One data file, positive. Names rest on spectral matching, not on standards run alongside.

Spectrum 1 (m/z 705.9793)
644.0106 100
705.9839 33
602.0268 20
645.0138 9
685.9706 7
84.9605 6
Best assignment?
Level 4: C19H22FNO20S2 | [M+K]+. Eluted at 1 s.
Fragment ions: 644.0106 = C19H22FKO19S+• | 685.9706 = C19H21KNO20S2+ loss of HF | 705.9839 = C19H22FKNO20S2+ precursor

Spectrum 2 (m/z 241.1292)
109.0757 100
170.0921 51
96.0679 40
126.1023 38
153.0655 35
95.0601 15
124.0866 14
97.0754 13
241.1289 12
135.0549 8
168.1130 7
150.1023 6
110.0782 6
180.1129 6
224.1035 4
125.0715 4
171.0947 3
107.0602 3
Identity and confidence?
[M+H]+, C10H16N4O3, Cn1cncc1CC(N=C(O)CCN)C(=O)O, Anserine [level 2]. Eluted at 14 s.
Fragment ions: 95.0601 = C5H7N2+ from *Cc1cncn1C | 97.0754 = C5H9N2+ from *Cc1cncn1C | 107.0602 = C6H7N2+ | 109.0757 = C6H9N2+ | 124.0866 = C6H10N3+ | 125.0715 = C6H9N2O+ | 126.1023 = C6H12N3+ | 135.0549 = C7H7N2O+ | 150.1023 = C8H12N3+ loss of C2H5NO3 | 153.0655 = C7H9N2O2+ from *C(Cc1cncn1C)C(=O)O | 168.1130 = C8H14N3O+ loss of C2H3NO2 | 170.0921 = C7H12N3O2+ loss of C3H5NO | 180.1129 = C9H14N3O+ loss of CH3NO2 | 224.1035 = C10H14N3O3+ loss of NH3 | 241.1289 = C10H17N4O3+ precursor

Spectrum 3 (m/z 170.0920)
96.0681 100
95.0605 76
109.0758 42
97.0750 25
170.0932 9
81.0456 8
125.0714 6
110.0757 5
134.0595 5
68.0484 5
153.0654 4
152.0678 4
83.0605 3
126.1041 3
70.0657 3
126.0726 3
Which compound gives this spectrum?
Neutral formula C7H11N3O2 ([M+H]+); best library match 3-methylhistidine, SMILES Cn1cncc1CC(N)C(=O)O. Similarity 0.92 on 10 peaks. Possibly an in-source product of scan 2. Eluted at 15 s.
Fragment ions: 68.0484 = C4H6N+ | 70.0657 = C4H8N+ | 81.0456 = C4H5N2+ from *c1cncn1C | 83.0605 = C4H7N2+ from *c1cncn1C | 95.0605 = C5H7N2+ from *Cc1cncn1C | 97.0750 = C5H9N2+ from *Cc1cncn1C | 109.0758 = C6H9N2+ loss of CH3NO2 | 125.0714 = C6H9N2O+ loss of CH3NO | 153.0654 = C7H9N2O2+ loss of NH3 | 170.0932 = C7H12N3O2+ precursor

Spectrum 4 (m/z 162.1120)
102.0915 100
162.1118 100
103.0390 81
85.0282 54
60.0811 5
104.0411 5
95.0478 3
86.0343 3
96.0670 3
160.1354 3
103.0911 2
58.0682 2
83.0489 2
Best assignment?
Composition C7H16NO3+; not identified further. (p = 1.00). Eluted at 16 s.
Fragment ions: 60.0811 = C3H10N+ | 85.0282 = C4H5O2+ loss of C3H11NO | 102.0915 = C5H12NO+ loss of C2H4O2 | 103.0390 = C4H7O3+ loss of C3H9N | 162.1118 = C7H16NO3+ precursor

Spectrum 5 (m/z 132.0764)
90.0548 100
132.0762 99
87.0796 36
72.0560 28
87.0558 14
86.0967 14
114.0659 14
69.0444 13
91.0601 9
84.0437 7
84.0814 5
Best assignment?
[M+H]+, C4H9N3O2, CN(CC(=O)O)C(=N)N, Creatine [level 2]. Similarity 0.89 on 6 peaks. Eluted at 17 s.
Fragment ions: 69.0444 = C3H5N2+ loss of CH5NO2 | 87.0558 = C3H7N2O+ loss of CH3NO | 90.0548 = C3H8NO2+ loss of CH2N2 | 114.0659 = C4H8N3O+ loss of H2O | 132.0762 = C4H10N3O2+ precursor

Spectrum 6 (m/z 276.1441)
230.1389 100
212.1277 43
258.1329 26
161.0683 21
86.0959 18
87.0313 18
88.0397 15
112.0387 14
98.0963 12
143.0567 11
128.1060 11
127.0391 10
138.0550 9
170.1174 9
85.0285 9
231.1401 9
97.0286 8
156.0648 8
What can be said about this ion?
Composition C12H22NO6+; not identified further. Likely class: Carboxylic acids and derivatives. (p = 1.00). Eluted at 25 s.
Fragment ions: 85.0285 = C4H5O2+ | 86.0959 = C5H12N+ | 88.0397 = C3H6NO2+ | 97.0286 = C5H5O2+ | 98.0963 = C6H12N+ | 112.0387 = C5H6NO2+ | 127.0391 = C6H7O3+ | 128.1060 = C7H14NO+ | 138.0550 = C7H8NO2+ | 156.0648 = C7H10NO3+ | 170.1174 = C9H16NO2+ | 212.1277 = C11H18NO3+ loss of CH2O2 + H2O | 230.1389 = C11H20NO4+ loss of CH2O2 | 258.1329 = C12H20NO5+ loss of H2O

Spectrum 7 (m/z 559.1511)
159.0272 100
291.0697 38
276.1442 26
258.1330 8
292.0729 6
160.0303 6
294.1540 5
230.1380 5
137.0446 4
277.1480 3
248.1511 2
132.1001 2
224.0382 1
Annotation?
Composition C20H24N8NaO10+; not identified further. (p = 0.98). Eluted at 27 s.
Chance of each structure for C10H12N4O5 [2M+Na]+: Inosine, O=c1nc[nH]c2c1ncn2C1OC(CO)C(O)C1O (30%) | not listed (70%)
Fragment ions: 159.0272 = C5H4N4NaO+

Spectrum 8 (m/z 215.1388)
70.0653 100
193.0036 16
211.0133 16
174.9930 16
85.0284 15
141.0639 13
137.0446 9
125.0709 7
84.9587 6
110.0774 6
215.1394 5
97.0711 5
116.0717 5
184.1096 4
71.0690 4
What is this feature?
Ion C10H19N2O3+, likely [M+H]+ of C10H18N2O3; structure open. (p = 0.94). Eluted at 28 s.
Fragment ions: 70.0653 = C4H8N+ | 85.0284 = C4H5O2+ | 125.0709 = C6H9N2O+ loss of C4H10O2 | 215.1394 = C10H19N2O3+ precursor

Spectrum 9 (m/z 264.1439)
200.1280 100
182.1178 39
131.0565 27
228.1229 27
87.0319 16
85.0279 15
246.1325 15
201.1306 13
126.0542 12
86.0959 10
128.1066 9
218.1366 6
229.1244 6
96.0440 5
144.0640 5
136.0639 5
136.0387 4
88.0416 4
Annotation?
Ion C11H22NO6+, likely [M+H]+ of C11H21NO6; structure open. Likely class: Carboxylic acids and derivatives. (p = 0.97). Eluted at 29 s.
Chance of each structure for C11H21NO6 [M+H]+: CC(C)CC(NCC(=O)C(O)C(O)CO)C(=O)O (19%) | CC(C)CC(NCC1(O)OCC(O)C1O)C(=O)O (in silico) (16%) | not listed (65%)
Fragment ions: 85.0279 = C4H5O2+ | 86.0959 = C5H12N+ | 96.0440 = C5H6NO+ | 126.0542 = C6H8NO2+ | 128.1066 = C7H14NO+ | 136.0387 = C7H6NO2+ | 182.1178 = C10H16NO2+ loss of CH6O4 | 200.1280 = C10H18NO3+ loss of CH2O2 + H2O | 228.1229 = C11H18NO4+ loss of 2 H2O | 246.1325 = C11H20NO5+ loss of H2O

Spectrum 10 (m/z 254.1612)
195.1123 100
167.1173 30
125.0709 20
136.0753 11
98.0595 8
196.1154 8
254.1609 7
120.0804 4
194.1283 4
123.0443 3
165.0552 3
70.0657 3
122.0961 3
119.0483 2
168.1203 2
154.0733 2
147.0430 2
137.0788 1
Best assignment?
Composition C11H20N5O2+; not identified further. (p = 0.92). Eluted at 31 s.
Fragment ions: 98.0595 = C5H8NO+ | 120.0804 = C8H10N+ | 125.0709 = C6H9N2O+ | 136.0753 = C8H10NO+ | 167.1173 = C9H15N2O+ loss of C2H5N3O | 194.1283 = C10H16N3O+ loss of CH4N2O | 195.1123 = C10H15N2O2+ loss of CH5N3 | 254.1609 = C11H20N5O2+ precursor

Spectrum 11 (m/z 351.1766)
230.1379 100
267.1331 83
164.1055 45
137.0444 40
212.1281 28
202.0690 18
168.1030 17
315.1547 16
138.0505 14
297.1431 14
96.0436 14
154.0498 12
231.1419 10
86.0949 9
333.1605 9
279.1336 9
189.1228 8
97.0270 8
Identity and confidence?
Ion C14H27N2O8+, likely [M+H]+ of C14H26N2O8; structure open. (p = 0.96). Eluted at 33 s.
Chance of each structure for C14H26N2O8 [M+H]+: CC(C)CC(NCC(=O)C(O)C(O)C(O)CO)C(=O)NCC(=O)O (in silico) (10%) | CCC(C)C(NCC(=O)C(O)C(O)C(O)CO)C(=O)NCC(=O)O (in silico) (4%) | not listed (86%)
Fragment ions: 96.0436 = C5H6NO+ | 137.0444 = C4H9O5+ | 154.0498 = C7H8NO3+ | 189.1228 = C8H17N2O3+ | 212.1281 = C11H18NO3+ | 230.1379 = C11H20NO4+ | 267.1331 = C13H19N2O4+ loss of CH8O4 | 279.1336 = C14H19N2O4+ loss of H8O4 | 297.1431 = C14H21N2O5+ loss of 3 H2O | 315.1547 = C14H23N2O6+ loss of 2 H2O

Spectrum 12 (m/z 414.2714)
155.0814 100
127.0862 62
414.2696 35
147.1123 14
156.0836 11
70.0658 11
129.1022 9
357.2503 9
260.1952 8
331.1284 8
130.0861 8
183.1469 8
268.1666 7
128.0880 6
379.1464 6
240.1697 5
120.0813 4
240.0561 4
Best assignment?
Ion C19H36N5O5+, likely [M+H]+ of C19H35N5O5; structure open. (p = 0.97). Eluted at 35 s.
Chance of each structure for C19H35N5O5 [M+H]+: CC(C)CC(NC(=O)C1CCCN1C(=O)CN)C(=O)NC(CCCCN)C(=O)O (in silico) (17%) | CCC(C)C(NC(=O)C1CCCN1C(=O)CN)C(=O)NC(CCCCN)C(=O)O (in silico) (6%) | not listed (77%)
Fragment ions: 70.0658 = C4H8N+ | 120.0813 = C8H10N+ | 127.0862 = C6H11N2O+ | 129.1022 = C6H13N2O+ | 130.0861 = C6H12NO2+ | 147.1123 = C6H15N2O2+ | 155.0814 = C7H11N2O2+ | 240.1697 = C12H22N3O2+ | 414.2696 = C19H36N5O5+ precursor

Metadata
Source given for the study: food metagenome
MS platform: maXis
Preparation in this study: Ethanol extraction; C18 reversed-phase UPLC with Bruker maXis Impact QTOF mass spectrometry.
Extract: ethanol
Material: food
Method: C18 RP-UPLC, Bruker maXis Impact QTOF
Project: ONR - Human Diet - QTOF
